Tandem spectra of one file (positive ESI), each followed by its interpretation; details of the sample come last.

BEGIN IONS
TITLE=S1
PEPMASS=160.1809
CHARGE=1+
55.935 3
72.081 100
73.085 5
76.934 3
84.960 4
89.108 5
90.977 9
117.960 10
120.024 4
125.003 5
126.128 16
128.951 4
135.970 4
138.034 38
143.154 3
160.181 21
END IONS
The ion is C8H22N3+. Class: Organonitrogen compounds. RT = 7.5 min.
Annotated peaks: 72.081 = C4H10N+ (loss of C4H12N2); 89.108 = C4H13N2+ (loss of C4H9N); 160.181 = C8H22N3+ (precursor)

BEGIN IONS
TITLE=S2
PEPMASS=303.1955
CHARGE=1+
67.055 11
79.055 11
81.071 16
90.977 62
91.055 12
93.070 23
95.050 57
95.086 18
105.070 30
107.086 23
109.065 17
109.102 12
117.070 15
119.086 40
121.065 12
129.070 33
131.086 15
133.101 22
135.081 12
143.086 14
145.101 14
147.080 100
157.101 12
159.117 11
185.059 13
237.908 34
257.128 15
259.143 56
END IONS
Ion C19H27O3+, likely [M+H]+ of C19H26O3; structure open. RT = 10.9 min.
Annotated peaks: 67.055 = C5H7+; 79.055 = C6H7+; 81.071 = C6H9+; 91.055 = C7H7+; 93.070 = C7H9+; 95.050 = C6H7O+; 95.086 = C7H11+; 105.070 = C8H9+; 107.086 = C8H11+; 109.065 = C7H9O+; 109.102 = C8H13+; 117.070 = C9H9+; 119.086 = C9H11+; 121.065 = C8H9O+; 129.070 = C10H9+; 131.086 = C10H11+; 133.101 = C10H13+; 135.081 = C9H11O+; 143.086 = C11H11+; 145.101 = C11H13+; 147.080 = C10H11O+; 157.101 = C12H13+; 159.117 = C12H15+

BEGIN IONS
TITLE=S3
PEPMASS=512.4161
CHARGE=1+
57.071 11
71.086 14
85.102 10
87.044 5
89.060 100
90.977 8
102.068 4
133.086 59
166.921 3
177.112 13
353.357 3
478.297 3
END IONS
Ion C26H58NO8+, likely [M+NH4]+ of C26H54O8; structure open. Class: Organooxygen compounds. RT = 17.0 min.
Annotated peaks: 57.071 = C4H9+; 71.086 = C5H11+; 85.102 = C6H13+; 87.044 = C4H7O2+; 89.060 = C4H9O2+; 133.086 = C6H13O3+; 177.112 = C8H17O4+
Ranked candidates for C26H54O8 [M+NH4]+: 32% Dodecylheptaglycol, CCCCCCCCCCCCOCCOCCOCCOCCOCCOCCOCCO; 4% CCCCCCCCCCC(C)OCCOCCOCCOCCOCCOCCOCCO (in silico); 64% other

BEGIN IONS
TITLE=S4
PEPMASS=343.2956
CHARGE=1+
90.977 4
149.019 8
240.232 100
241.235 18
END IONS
The ion is C19H39N2O3+. Class: Carboxylic acids and derivatives. RT = 10.7 min.
Annotated peaks: 240.232 = C15H30NO+

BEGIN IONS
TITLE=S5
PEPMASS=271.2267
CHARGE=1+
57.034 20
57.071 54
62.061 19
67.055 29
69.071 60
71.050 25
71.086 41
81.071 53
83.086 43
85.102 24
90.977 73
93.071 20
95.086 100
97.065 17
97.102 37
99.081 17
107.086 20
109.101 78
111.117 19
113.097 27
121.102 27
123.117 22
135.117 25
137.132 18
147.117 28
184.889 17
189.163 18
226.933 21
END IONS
The ion is C16H31O3+. RT = 14.1 min.
Annotated peaks: 57.034 = C3H5O+; 57.071 = C4H9+; 67.055 = C5H7+; 69.071 = C5H9+; 71.050 = C4H7O+; 71.086 = C5H11+; 81.071 = C6H9+; 83.086 = C6H11+; 85.102 = C6H13+; 93.071 = C7H9+; 95.086 = C7H11+; 97.065 = C6H9O+; 97.102 = C7H13+; 99.081 = C6H11O+; 107.086 = C8H11+; 109.101 = C8H13+; 111.117 = C8H15+; 113.097 = C7H13O+; 121.102 = C9H13+; 123.117 = C9H15+; 135.117 = C10H15+; 137.132 = C10H17+; 147.117 = C11H15+
Ranked candidates for C16H30O3 [M+H]+: 12% 9-Oxohexadecanoic acid, CCCCCCCC(=O)CCCCCCCC(=O)O; 5% 10-keto palmitic acid, CCCCCCC(=O)CCCCCCCCC(=O)O; 83% other

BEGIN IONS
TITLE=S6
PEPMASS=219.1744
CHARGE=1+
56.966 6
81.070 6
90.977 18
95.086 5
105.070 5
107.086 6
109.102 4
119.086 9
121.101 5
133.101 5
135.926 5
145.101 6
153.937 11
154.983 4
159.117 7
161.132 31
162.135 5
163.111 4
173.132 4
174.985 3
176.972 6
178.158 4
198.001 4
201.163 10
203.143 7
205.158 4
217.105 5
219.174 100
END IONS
The ion is C15H23O+. RT = 14.7 min.
Annotated peaks: 81.070 = C6H9+; 95.086 = C7H11+; 105.070 = C8H9+; 107.086 = C8H11+; 109.102 = C8H13+; 119.086 = C9H11+; 121.101 = C9H13+ (loss of C6H10O); 133.101 = C10H13+ (loss of C5H10O); 145.101 = C11H13+ (loss of C4H10O); 159.117 = C12H15+ (loss of C3H8O); 161.132 = C12H17+ (loss of C3H6O); 173.132 = C13H17+ (loss of C2H6O); 201.163 = C15H21+ (loss of H2O); 203.143 = C14H19O+ (loss of CH4); 205.158 = C14H21O+ (loss of CH2); 219.174 = C15H23O+ (precursor)

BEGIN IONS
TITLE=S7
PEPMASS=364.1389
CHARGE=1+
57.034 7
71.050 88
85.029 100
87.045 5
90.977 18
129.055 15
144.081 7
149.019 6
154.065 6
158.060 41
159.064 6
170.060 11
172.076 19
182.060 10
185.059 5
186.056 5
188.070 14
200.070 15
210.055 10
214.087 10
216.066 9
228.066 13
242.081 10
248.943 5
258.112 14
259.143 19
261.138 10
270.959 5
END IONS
Ion C18H22NO7+, likely [M+H]+ of C18H21NO7; structure open. RT = 7.7 min.
Annotated peaks: 57.034 = C3H5O+; 71.050 = C4H7O+; 85.029 = C4H5O2+; 87.045 = C4H7O2+; 129.055 = C6H9O3+; 144.081 = C10H10N+; 154.065 = C11H8N+; 158.060 = C10H8NO+; 170.060 = C11H8NO+; 172.076 = C11H10NO+; 182.060 = C12H8NO+; 186.056 = C11H8NO2+; 188.070 = C11H10NO2+; 200.070 = C12H10NO2+; 214.087 = C13H12NO2+; 216.066 = C12H10NO3+; 228.066 = C13H10NO3+; 242.081 = C14H12NO3+

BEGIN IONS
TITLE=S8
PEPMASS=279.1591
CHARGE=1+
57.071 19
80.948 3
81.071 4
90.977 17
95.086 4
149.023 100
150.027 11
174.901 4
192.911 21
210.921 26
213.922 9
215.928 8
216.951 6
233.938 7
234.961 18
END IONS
Ion C16H23O4+, likely [M+H]+ of C16H22O4; structure open. Class: Benzene and substituted derivatives. RT = 15.3 min.
Annotated peaks: 57.071 = C4H9+; 95.086 = C7H11+; 149.023 = C8H5O3+
Ranked candidates for C16H22O4 [M+H]+: 30% Dibutyl phthalate, CCCCOC(=O)c1ccccc1C(=O)OCCCC; 7% Diisobutyl phthalate, CC(C)COC(=O)c1ccccc1C(=O)OCC(C)C; 63% other

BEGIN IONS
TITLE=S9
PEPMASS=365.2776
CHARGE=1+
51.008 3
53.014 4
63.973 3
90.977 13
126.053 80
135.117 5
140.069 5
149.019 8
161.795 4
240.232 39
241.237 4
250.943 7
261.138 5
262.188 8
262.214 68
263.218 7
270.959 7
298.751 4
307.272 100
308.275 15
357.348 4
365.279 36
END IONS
[M+Na]+ of C19H38N2O3: Lauramidopropyl betaine, CCCCCCCCCCCC(=O)NCCC[N+](C)(C)CC(=O)[O-], or an isomer much like it. Class: Carboxylic acids and derivatives. RT = 10.5 min.
Annotated peaks: 126.053 = C4H9NNaO2+; 135.117 = C10H15+; 140.069 = C5H11NNaO2+; 240.232 = C15H30NO+; 262.214 = C15H29NNaO+; 307.272 = C17H36N2NaO+ (loss of C2H2O2); 365.279 = C19H38N2NaO3+ (precursor)
Ranked candidates for C19H38N2O3 [M+Na]+: 91% Lauramidopropyl betaine, CCCCCCCCCCCC(=O)NCCC[N+](C)(C)CC(=O)[O-]; 9% other

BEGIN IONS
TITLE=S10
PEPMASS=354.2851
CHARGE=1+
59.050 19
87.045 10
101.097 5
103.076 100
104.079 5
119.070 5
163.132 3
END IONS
Ion C17H40NO6+, likely [M+NH4]+ of C17H36O6; structure open. Class: Organooxygen compounds. RT = 12.5 min.
Annotated peaks: 59.050 = C3H7O+; 87.045 = C4H7O2+; 101.097 = C6H13O+; 103.076 = C5H11O2+; 119.070 = C5H11O3+
Ranked candidates for C17H36O6 [M+NH4]+: 42% CCCCOCCOCCOCOCCOCCOCCCC; 58% other

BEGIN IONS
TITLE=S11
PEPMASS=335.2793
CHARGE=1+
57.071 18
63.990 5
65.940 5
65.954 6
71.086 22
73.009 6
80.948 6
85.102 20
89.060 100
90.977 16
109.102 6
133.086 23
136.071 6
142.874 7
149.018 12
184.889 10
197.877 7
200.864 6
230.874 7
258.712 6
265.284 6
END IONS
The ion is C18H39O5+. This ion alone may not settle the call. RT = 14.6 min.
Annotated peaks: 57.071 = C4H9+; 71.086 = C5H11+; 85.102 = C6H13+; 109.102 = C8H13+

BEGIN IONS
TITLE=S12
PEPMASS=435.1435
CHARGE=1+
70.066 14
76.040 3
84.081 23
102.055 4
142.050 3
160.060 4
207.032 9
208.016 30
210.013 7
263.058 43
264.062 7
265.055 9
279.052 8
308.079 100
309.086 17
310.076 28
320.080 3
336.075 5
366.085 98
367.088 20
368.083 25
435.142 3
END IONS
C20H23ClN4O5, [M+H]+, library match (level 2). SMILES Cn1cc(C2=NC(C)(C(=O)NC(C(=O)O)C3CCCN3)CO2)c2c(O)cc(Cl)cc21 Isomers are not excluded. Compound class: Organic acids and derivatives > Carboxylic acids and derivatives. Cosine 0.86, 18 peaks. RT = 7.8 min.
Annotated peaks: 70.066 = C4H8N+ pyrrolinium (proline/pyrrolidine immonium); 84.081 = C5H10N+; 102.055 = C4H8NO2+; 207.032 = C10H8ClN2O+; 208.016 = C10H7ClNO2+; 263.058 = C13H12ClN2O2+ (*C1(C)COC(c2cn(C)c3cc(Cl)cc(O)c23)=N1); 308.079 = C14H15ClN3O3+ (*NC(=O)C1(C)COC(c2cn(C)c3cc(Cl)cc(O)c23)=N1); 320.080 = C15H15ClN3O3+; 336.075 = C15H15ClN3O4+ (loss of C5H9NO); 366.085 = C16H17ClN3O5+ (loss of C4H7N); 435.142 = C20H24ClN4O5+ (precursor)

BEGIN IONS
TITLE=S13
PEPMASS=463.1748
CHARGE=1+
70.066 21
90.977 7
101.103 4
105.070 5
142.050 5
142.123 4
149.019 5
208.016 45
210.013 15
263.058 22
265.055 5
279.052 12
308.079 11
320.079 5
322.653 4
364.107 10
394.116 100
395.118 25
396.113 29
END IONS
Ion C22H28ClN4O5+, likely [M+H]+ of C22H27ClN4O5; structure open. Class: Carboxylic acids and derivatives. RT = 9.4 min.
Annotated peaks: 70.066 = C4H8N+; 105.070 = C8H9+; 142.050 = C6H8NO3+; 142.123 = C8H16NO+; 149.019 = C3H5N2O5+; 208.016 = C10H7ClNO2+; 364.107 = C17H19ClN3O4+ (loss of C5H9NO); 394.116 = C18H21ClN3O5+ (loss of C4H7N); 396.113 = C21H19ClN3O3+ (loss of CH9NO2)
Ranked candidates for C22H27ClN4O5 [M+H]+: 24% CCOC(=O)C(NC(=O)C1(C)COC(c2cn(C)c3cc(Cl)cc(O)c23)=N1)C1CCCN1 (in silico); 76% other

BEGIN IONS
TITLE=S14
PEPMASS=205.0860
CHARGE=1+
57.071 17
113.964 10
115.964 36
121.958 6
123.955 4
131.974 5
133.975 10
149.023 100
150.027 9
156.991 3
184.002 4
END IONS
The ion is C12H13O3+. RT = 15.4 min.
Annotated peaks: 57.071 = C4H9+; 149.023 = C8H5O3+ (loss of C4H8)

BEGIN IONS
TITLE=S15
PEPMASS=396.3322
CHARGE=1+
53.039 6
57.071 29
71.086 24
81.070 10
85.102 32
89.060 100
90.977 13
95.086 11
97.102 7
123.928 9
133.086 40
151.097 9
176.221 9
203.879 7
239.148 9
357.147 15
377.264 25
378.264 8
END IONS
Ion C20H46NO6+, likely [M+NH4]+ of C20H42O6; structure open. Class: Organooxygen compounds. RT = 14.7 min.
Annotated peaks: 53.039 = C4H5+; 57.071 = C4H9+; 71.086 = C5H11+; 81.070 = C6H9+; 85.102 = C6H13+; 89.060 = C4H9O2+; 95.086 = C7H11+; 97.102 = C7H13+; 133.086 = C6H13O3+; 151.097 = C6H15O4+
Ranked candidates for C20H42O6 [M+NH4]+: 28% 2-[2-[2-[2-(2-decoxyethoxy)ethoxy]ethoxy]ethoxy]ethanol, CCCCCCCCCCOCCOCCOCCOCCOCCO; 4% CCCCCCC(C)CCOCCOCCOCCOCCOCCO; 4% CCCCCCCC(C)COCCOCCOCCOCCOCCO; 64% other

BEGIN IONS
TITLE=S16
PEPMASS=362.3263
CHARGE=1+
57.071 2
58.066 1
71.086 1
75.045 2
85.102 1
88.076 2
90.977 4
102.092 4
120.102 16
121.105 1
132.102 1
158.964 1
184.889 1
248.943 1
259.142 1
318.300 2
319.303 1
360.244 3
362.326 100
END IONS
Ion C20H44NO4+, likely [M]+ of C20H44NO4; structure open. Class: Organonitrogen compounds. RT = 12.7 min.
Annotated peaks: 57.071 = C4H9+; 58.066 = C3H8N+; 71.086 = C5H11+; 75.045 = C3H7O2+; 85.102 = C6H13+; 88.076 = C4H10NO+; 102.092 = C5H12NO+; 120.102 = C5H14NO2+; 132.102 = C6H14NO2+; 318.300 = C18H40NO3+ (loss of C2H4O); 362.326 = C20H44NO4+ (precursor)
Ranked candidates for C20H44NO4 [M]+: 38% CCCCCCCCCCCCOCC(O)C[N+](C)(CCO)CCO; 62% other

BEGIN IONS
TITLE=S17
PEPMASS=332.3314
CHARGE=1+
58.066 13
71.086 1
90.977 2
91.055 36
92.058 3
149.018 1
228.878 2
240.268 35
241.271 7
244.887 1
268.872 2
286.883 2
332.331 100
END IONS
[M]+ of C23H42N: Benzyl-dimethyl-tetradecylammonium, CCCCCCCCCCCCCC[N+](C)(C)Cc1ccccc1, or an isomer much like it. Class: Benzene and substituted derivatives. RT = 16.5 min.
Annotated peaks: 58.066 = C3H8N+; 91.055 = C7H7+; 240.268 = C16H34N+ (loss of C7H8); 332.331 = C23H42N+ (precursor)
Ranked candidates for C23H42N [M]+: 96% Benzyl-dimethyl-tetradecylammonium, CCCCCCCCCCCCCC[N+](C)(C)Cc1ccccc1; 4% other

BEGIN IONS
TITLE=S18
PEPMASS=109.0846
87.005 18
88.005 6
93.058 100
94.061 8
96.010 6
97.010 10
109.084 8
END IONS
Unknown. RT = 16.1 min

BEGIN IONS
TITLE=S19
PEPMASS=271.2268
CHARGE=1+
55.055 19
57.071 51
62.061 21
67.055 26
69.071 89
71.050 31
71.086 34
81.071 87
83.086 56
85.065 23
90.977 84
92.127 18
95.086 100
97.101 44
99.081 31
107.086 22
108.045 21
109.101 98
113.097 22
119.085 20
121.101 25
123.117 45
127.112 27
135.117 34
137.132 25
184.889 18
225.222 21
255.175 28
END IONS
The ion is C16H31O3+. RT = 15.2 min.
Annotated peaks: 55.055 = C4H7+; 57.071 = C4H9+; 67.055 = C5H7+; 69.071 = C5H9+; 71.050 = C4H7O+; 71.086 = C5H11+; 81.071 = C6H9+; 83.086 = C6H11+; 85.065 = C5H9O+; 95.086 = C7H11+; 97.101 = C7H13+; 99.081 = C6H11O+; 107.086 = C8H11+; 109.101 = C8H13+; 113.097 = C7H13O+; 119.085 = C9H11+; 121.101 = C9H13+; 123.117 = C9H15+; 127.112 = C8H15O+; 135.117 = C10H15+; 137.132 = C10H17+; 225.222 = C15H29O+ (loss of CH2O2)
Ranked candidates for C16H30O3 [M+H]+: 16% 9-Oxohexadecanoic acid, CCCCCCCC(=O)CCCCCCCC(=O)O; 5% 10-keto palmitic acid, CCCCCCC(=O)CCCCCCCCC(=O)O; 79% other

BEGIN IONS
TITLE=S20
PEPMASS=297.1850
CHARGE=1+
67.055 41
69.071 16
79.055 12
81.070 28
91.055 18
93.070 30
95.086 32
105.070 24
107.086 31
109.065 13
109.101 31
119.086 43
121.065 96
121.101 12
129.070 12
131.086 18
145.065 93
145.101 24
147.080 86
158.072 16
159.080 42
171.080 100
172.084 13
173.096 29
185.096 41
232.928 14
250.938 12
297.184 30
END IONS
The ion is C20H25O2+. Class: Steroids and steroid derivatives. RT = 14.8 min.
Annotated peaks: 67.055 = C5H7+; 69.071 = C5H9+; 79.055 = C6H7+; 81.070 = C6H9+; 91.055 = C7H7+; 93.070 = C7H9+; 95.086 = C7H11+; 105.070 = C8H9+; 107.086 = C8H11+; 109.065 = C7H9O+; 109.101 = C8H13+; 119.086 = C9H11+; 121.065 = C8H9O+; 121.101 = C9H13+; 129.070 = C10H9+; 131.086 = C10H11+; 145.065 = C10H9O+; 145.101 = C11H13+; 147.080 = C10H11O+; 158.072 = C11H10O+•; 159.080 = C11H11O+; 171.080 = C12H11O+; 173.096 = C12H13O+; 185.096 = C13H13O+; 297.184 = C20H25O2+ (precursor)

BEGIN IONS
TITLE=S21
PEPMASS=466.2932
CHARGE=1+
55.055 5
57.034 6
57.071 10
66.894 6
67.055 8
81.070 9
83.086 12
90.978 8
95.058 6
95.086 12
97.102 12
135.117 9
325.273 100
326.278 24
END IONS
lysophosphatidylethanolamine; LPE 17:1; C22H44NO7P; [M+H]+. RT = 13.9 min.
Annotated peaks: 55.055 = C4H7+; 57.034 = C3H5O+; 57.071 = C4H9+; 67.055 = C5H7+; 81.070 = C6H9+; 83.086 = C6H11+; 95.086 = C7H11+; 97.102 = C7H13+; 135.117 = C10H15+; 325.273 = C20H37O3+

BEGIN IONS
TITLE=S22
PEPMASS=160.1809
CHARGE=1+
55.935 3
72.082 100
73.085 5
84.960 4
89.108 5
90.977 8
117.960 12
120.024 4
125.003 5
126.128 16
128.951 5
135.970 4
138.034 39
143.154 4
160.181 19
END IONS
The ion is C8H22N3+. Class: Organonitrogen compounds. RT = 8.4 min.
Annotated peaks: 72.082 = C4H10N+ (loss of C4H12N2); 89.108 = C4H13N2+ (loss of C4H9N); 160.181 = C8H22N3+ (precursor)

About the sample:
Organism or sample type: Streptomyces nojiriensis
MS platform: Q Exactive HF
Study design: Test upload of LC-MS data from Streptomyces nojiriensis, strain JCM3382, with three runs that appear to be replicates.
Strain: JCM3382
Data set: Test upload 20210730 test Data set
MassIVE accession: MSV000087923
